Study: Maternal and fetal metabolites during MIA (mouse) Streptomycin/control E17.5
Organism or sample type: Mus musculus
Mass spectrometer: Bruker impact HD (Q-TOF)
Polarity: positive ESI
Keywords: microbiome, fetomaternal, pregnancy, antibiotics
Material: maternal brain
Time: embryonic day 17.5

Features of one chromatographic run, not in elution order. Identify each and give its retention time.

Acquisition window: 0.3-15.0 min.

{"id": 1, "precursor_mz": 772.6272, "charge": "1+", "data": [[184.073, 68], [252.271, 274, "C17H34N+"], [264.270, 1000, "C18H34N+"], [265.272, 152], [282.283, 124, "C18H36NO+"], [562.564, 60, "C37H72NO2+"], [574.558, 289, "C38H72NO2+"], [575.558, 92, "C42H71+"], [592.568, 402, "C38H74NO3+"], [593.565, 191], [729.482, 51], [754.615, 577], [755.621, 279], [756.624, 83]]}
Annotation: Likely formula C44H85NO9 ([M+H]+, ion C44H86NO9+). Class: Fatty Acyls. Observed at 12.2 min.

{"id": 2, "precursor_mz": 724.5265, "charge": "1+", "data": [[107.090, 61], [119.087, 92, "C9H11+"], [184.075, 506, "C5H15NO4P+"], [203.183, 121], [266.289, 133, "C18H36N+"], [279.267, 57], [361.276, 935, "C23H37O3+"], [362.278, 324], [364.262, 398, "C18H39NO4P+"], [365.267, 110], [484.288, 150, "C25H43NO6P+"], [583.509, 224], [584.506, 120, "C38H66NO3+"], [724.527, 1000, "precursor"]]}
Annotation: Ion formula C41H75NO7P+; adduct and structure open. Class: Glycerophospholipids. Observed at 11.6 min.

{"id": 3, "precursor_mz": 804.5565, "charge": "1+", "data": [[86.098, 23], [104.094, 38], [138.057, 22], [146.985, 31], [184.074, 1000, "C5H15NO4P+"], [185.075, 45], [603.536, 26], [621.482, 34], [659.586, 36], [667.609, 29], [762.325, 27], [802.580, 36], [802.634, 38], [804.560, 391, "precursor"]]}
Annotation: Lipid PC 38:7 (C46H78NO8P, [M+H]+); chains and positions are not fixed. Observed at 10.4 min.

{"id": 4, "precursor_mz": 762.5999, "charge": "1+", "data": [[125.001, 34], [184.075, 1000, "C5H15NO4P+"], [185.078, 59], [760.586, 304], [762.600, 352, "precursor"]]}
Annotation: Lipid PC 34:0 (C42H84NO8P, [M+H]+); chains and positions are not fixed. Observed at 9.5 min.

{"id": 5, "precursor_mz": 729.5887, "charge": "1+", "data": [[125.000, 24], [184.074, 1000, "C5H15NO4P+"], [185.082, 122], [186.080, 29], [233.182, 18], [262.257, 36], [339.288, 117], [490.329, 21], [662.544, 20], [667.460, 21], [726.540, 28], [727.469, 95], [727.972, 82], [729.594, 217, "precursor"]]}
Annotation: Level 3: SM 36:2;O2 | C41H81N2O6P | [M+H]+. Observed at 11.4 min.

{"id": 6, "precursor_mz": 810.5988, "charge": "1+", "data": [[125.000, 56], [146.985, 210, "C4H4O4P+"], [184.075, 1000], [605.551, 73], [606.562, 64], [627.534, 96], [628.529, 58], [629.540, 83], [751.526, 135, "C41H77NaO8P+ loss of C3H9N"], [752.523, 48, "C40H76NNaO8P+ loss of C4H10"], [753.499, 47], [808.546, 47], [808.596, 51], [810.599, 637]]}
Annotation: Ion formula C44H86NNaO8P+; adduct and structure open. Class: Glycerophospholipids. Observed at 10.1 min.

{"id": 7, "precursor_mz": 565.5662, "charge": "1+", "data": [[281.296, 103, "C18H37N2+"], [282.281, 509, "C18H36NO+"], [283.283, 72], [299.307, 95, "C18H39N2O+"], [300.309, 35], [309.329, 114, "C20H41N2+"], [310.313, 545, "C20H40NO+"], [311.315, 99], [312.318, 19], [327.339, 124, "C20H43N2O+"], [562.335, 25], [562.381, 18], [563.331, 17], [565.570, 1000, "precursor"]]}
Annotation: Likely formula C36H72N2O2 ([M+H]+, ion C36H73N2O2+). Class: Fatty Acyls. Observed at 14.0 min.
Ranked candidates for C36H72N2O2 [M+H]+: N-[2-(hexadecanoylamino)ethyl]octadecanamide, CCCCCCCCCCCCCCCCCC(=O)NCCNC(=O)CCCCCCCCCCCCCCC: 0.53; none of these: 0.47

{"id": 8, "precursor_mz": 716.5235, "charge": "1+", "data": [[87.046, 84, "C4H7O2+"], [95.088, 68], [169.193, 47], [176.993, 58], [184.078, 169, "C12H10NO+"], [237.225, 52, "C16H29O+"], [247.242, 62], [265.256, 102, "C18H33O+"], [328.007, 46], [401.263, 49], [575.506, 1000, "C37H67O4+"], [576.509, 351], [577.520, 53], [716.521, 537, "precursor"]]}
Annotation: Ion formula C39H75NO8P+; adduct and structure open. Class: Glycerophospholipids. Observed at 11.3 min.

{"id": 9, "precursor_mz": 792.5553, "charge": "1+", "data": [[184.075, 688, "C5H15NO4P+"], [185.076, 73], [341.299, 82], [605.549, 537], [606.552, 247], [607.561, 102], [651.481, 122, "C38H68O6P+"], [651.532, 1000], [652.542, 548], [653.540, 106], [788.617, 114], [789.614, 175], [790.561, 140], [792.553, 693, "precursor"]]}
Annotation: Ion formula C45H79NO8P+; adduct and structure open. Class: Glycerophospholipids. Observed at 14.7 min.

{"id": 10, "precursor_mz": 878.5695, "charge": "1+", "data": [[125.002, 11], [171.115, 11], [184.075, 1000, "C5H15NO4P+"], [185.076, 75], [305.983, 29], [568.349, 18], [578.384, 13], [811.623, 17], [860.524, 11], [863.511, 13], [878.570, 323, "precursor"]]}
Annotation: Level 3: PC 44:12 | C52H80NO8P | [M+H]+. Observed at 9.9 min.

{"id": 11, "precursor_mz": 742.5388, "charge": "1+", "data": [[83.085, 56, "C6H11+"], [120.969, 65, "C2H2O4P+"], [146.002, 53, "C4H5NO3P+"], [164.010, 141], [184.076, 153], [263.240, 124, "C18H31O+"], [583.517, 56, "C39H67O3+"], [601.521, 1000, "C39H69O4+"], [602.521, 502, "C38H68NO4+"], [603.507, 53, "C38H67O5+"], [603.548, 86], [605.493, 77, "C34H70O6P+"], [703.459, 208], [742.534, 463]]}
Annotation: Ion formula C41H77NO8P+; adduct and structure open. Class: Glycerophospholipids. Observed at 11.7 min.

{"id": 12, "precursor_mz": 740.5234, "charge": "1+", "data": [[95.084, 15], [133.101, 15], [184.075, 26], [203.181, 21], [239.238, 25], [282.284, 19], [313.276, 157, "C19H37O3+"], [314.276, 40], [330.281, 27], [361.276, 17], [599.505, 1000, "C39H67O4+"], [600.507, 412], [601.511, 68], [740.524, 706, "precursor"]]}
Annotation: PE 36:4, C41H74NO8P, [M+H]+; phosphatidylethanolamine by its class-specific fragments. Only the total of carbons and double bonds is known. Observed at 11.1 min.

{"id": 13, "precursor_mz": 738.5053, "charge": "1+", "data": [[125.000, 83, "C2H6O4P+"], [184.075, 1000, "C5H15NO4P+"], [185.078, 98], [311.258, 62], [597.418, 31], [597.489, 208], [598.490, 131], [734.565, 132], [735.411, 29], [735.457, 72], [735.572, 247], [736.453, 33], [736.565, 46], [738.510, 164, "precursor"]]}
Annotation: Ion formula C41H73NO8P+; adduct and structure open. Class: Glycerophospholipids. Observed at 10.1 min.

{"id": 14, "precursor_mz": 854.5690, "charge": "1+", "data": [[86.095, 18], [125.001, 25], [166.063, 16], [184.075, 1000, "C5H15NO4P+"], [185.079, 54], [186.080, 12], [208.001, 17], [579.541, 11], [807.993, 30], [851.471, 11], [851.533, 34], [852.514, 20], [852.711, 11], [854.572, 403, "precursor"]]}
Annotation: [M+H]+ of PC 42:10, C50H80NO8P (rule-based lipid annotation). Sum composition; the individual chains are not resolved. Observed at 10.2 min.

{"id": 15, "precursor_mz": 836.5416, "charge": "1+", "data": [[107.056, 66], [159.122, 75], [184.074, 601], [341.302, 72], [398.270, 127], [651.450, 91], [651.538, 1000], [652.540, 288], [653.540, 197, "C39H73O7+"], [654.545, 84], [655.553, 95], [834.518, 129], [834.595, 140], [836.546, 383, "precursor"]]}
Annotation: phosphatidylserine; PS 40:6; C46H78NO10P; [M+H]+. Observed at 9.2 min.

{"id": 16, "precursor_mz": 700.5754, "charge": "1+", "data": [[129.080, 80], [184.075, 282], [252.268, 152], [253.268, 136], [256.262, 73], [264.270, 1000, "C18H34N+"], [265.269, 142], [520.510, 225, "C34H66NO2+"], [521.511, 80], [538.517, 85], [682.560, 417], [683.574, 227], [698.445, 298], [698.957, 227]]}
Annotation: [M+H]+ of HexCer 18:1;O2/16:0, C40H77NO8 (rule-based lipid annotation). Observed at 10.5 min.

{"id": 17, "precursor_mz": 564.5341, "charge": "1+", "data": [[250.258, 109], [251.258, 51], [262.255, 1000, "C18H32N+"], [263.258, 223], [280.265, 154, "C18H34NO+"], [281.261, 40], [282.284, 33], [310.311, 61, "C20H40NO+"], [528.516, 82, "C36H66NO+ loss of 2 H2O"], [529.515, 36], [546.526, 825, "C36H68NO2+ loss of H2O"], [547.527, 211], [548.524, 42], [561.329, 92]]}
Annotation: Likely formula C36H69NO3 ([M+H]+, ion C36H70NO3+). Class: Sphingolipids. Observed at 12.2 min.

{"id": 18, "precursor_mz": 813.6829, "charge": "1+", "data": [[125.000, 59], [146.986, 47, "C4H4O4P+"], [184.075, 1000, "C5H15NO4P+"], [185.079, 56], [208.000, 34], [341.306, 21], [627.533, 70], [629.556, 78], [631.570, 30], [633.587, 32], [810.522, 24], [810.598, 180], [811.599, 60], [813.686, 138, "precursor"]]}
Annotation: Likely formula C47H93N2O6P ([M+H]+, ion C47H94N2O6P+). Class: Sphingolipids. Observed at 9.3 min.

{"id": 19, "precursor_mz": 764.5227, "charge": "1+", "data": [[125.002, 31], [184.075, 1000, "C5H15NO4P+"], [185.079, 66], [282.281, 17], [313.275, 24], [354.283, 18], [623.505, 510], [624.506, 257], [625.509, 50], [760.587, 69], [760.649, 20], [761.586, 151], [762.600, 493], [764.524, 458, "precursor"]]}
Annotation: Ion formula C43H75NO8P+; adduct and structure open. Class: Glycerophospholipids. Observed at 10.7 min.

{"id": 20, "precursor_mz": 838.5402, "charge": "1+", "data": [[85.101, 93, "C6H13+"], [133.105, 93], [184.074, 1000, "C5H15NO4P+"], [387.283, 91], [651.539, 758, "C43H71O4+"], [652.540, 261], [653.549, 218], [697.520, 398], [698.520, 345], [699.528, 141], [834.606, 97], [836.544, 276], [836.613, 220], [838.537, 473, "precursor"]]}
Annotation: Formula only (level 4): ion C49H77NO8P+; adduct uncertain. Observed at 10.0 min.

{"id": 21, "precursor_mz": 772.5256, "charge": "1+", "data": [[164.008, 194, "C2H8NNaO4P+"], [184.074, 514], [195.006, 160], [385.270, 109], [463.217, 78], [631.506, 81], [635.542, 112, "C41H72NaO3+"], [729.487, 285, "C41H71NaO7P+ loss of C2H5N"], [730.491, 97], [768.494, 119], [769.503, 202], [769.673, 77], [770.670, 84], [772.525, 1000, "precursor"]]}
Annotation: Ion formula C43H76NNaO7P+; adduct and structure open. Class: Glycerophospholipids. Another ion of the same compound would help confirm this. Observed at 11.8 min.

{"id": 22, "precursor_mz": 538.5215, "charge": "1+", "data": [[115.972, 53], [252.274, 73], [256.266, 65, "C16H34NO+"], [264.150, 67], [264.271, 1000, "C18H34N+"], [265.275, 226], [271.272, 61], [282.282, 520, "C18H36NO+"], [502.501, 118, "C34H64NO+ loss of 2 H2O"], [520.514, 842, "C34H66NO2+ loss of H2O"], [521.510, 217], [522.503, 91], [536.590, 70], [536.620, 118]]}
Annotation: ceramide; Cer 18:1;O2/16:0; C34H67NO3; [M+H]+. Observed at 12.1 min.

{"id": 23, "precursor_mz": 566.5521, "charge": "1+", "data": [[252.270, 69, "C17H34N+"], [253.276, 16], [264.271, 1000, "C18H34N+"], [265.274, 197], [282.282, 134, "C18H36NO+"], [283.284, 18], [284.298, 32], [530.538, 87, "C36H68NO+ loss of 2 H2O"], [531.532, 14], [548.542, 969, "C36H70NO2+ loss of H2O"], [549.546, 327], [550.549, 69], [563.389, 13], [564.608, 13]]}
Annotation: Cer 18:1;O2/18:0, C36H71NO3, [M+H]+; ceramide by its class-specific fragments. Observed at 13.1 min.

{"id": 24, "precursor_mz": 748.5292, "charge": "1+", "data": [[120.967, 41], [121.103, 44, "C9H13+"], [124.999, 115], [166.063, 40, "C5H13NO3P+"], [184.074, 1000, "C5H15NO4P+"], [185.075, 72], [361.274, 239, "C23H37O3+"], [362.280, 89], [388.259, 98], [484.294, 56], [745.594, 65], [746.052, 58], [746.600, 89], [748.524, 430]]}
Annotation: Tentative composition C43H75NO7P+. Class: Glycerophospholipids. Observed at 10.7 min.

{"id": 25, "precursor_mz": 800.6621, "charge": "1+", "data": [[184.077, 172, "C12H10NO+"], [252.271, 119, "C17H34N+"], [264.271, 1000, "C18H34N+"], [265.273, 160], [282.282, 76, "C18H36NO+"], [590.589, 48, "C39H76NO2+"], [602.592, 247, "C40H76NO2+"], [603.592, 96], [620.599, 367, "C40H78NO3+"], [621.607, 142, "C44H77O+"], [638.621, 41], [782.651, 705, "C46H88NO8+ loss of H2O"], [783.657, 323], [784.658, 71]]}
Annotation: Likely formula C46H89NO9 ([M+H]+, ion C46H90NO9+). Observed at 13.3 min.

{"id": 26, "precursor_mz": 762.6006, "charge": "1+", "data": [[125.000, 34], [184.075, 1000, "C5H15NO4P+"], [185.077, 57], [577.522, 11], [760.585, 265], [762.601, 426, "precursor"]]}
Annotation: Level 3: PC 34:0 | C42H84NO8P | [M+H]+. Observed at 10.0 min.

{"id": 27, "precursor_mz": 788.6137, "charge": "1+", "data": [[86.097, 17], [125.001, 34], [184.075, 1000, "C5H15NO4P+"], [185.078, 62], [186.079, 11], [603.532, 45], [604.536, 24], [605.553, 120, "C39H73O4+"], [606.555, 38], [784.578, 17], [785.594, 22], [786.600, 266], [788.618, 290, "precursor"]]}
Annotation: Likely formula C44H86NO8P ([M+H]+, ion C44H87NO8P+). Class: Glycerophospholipids. Observed at 9.2 min.
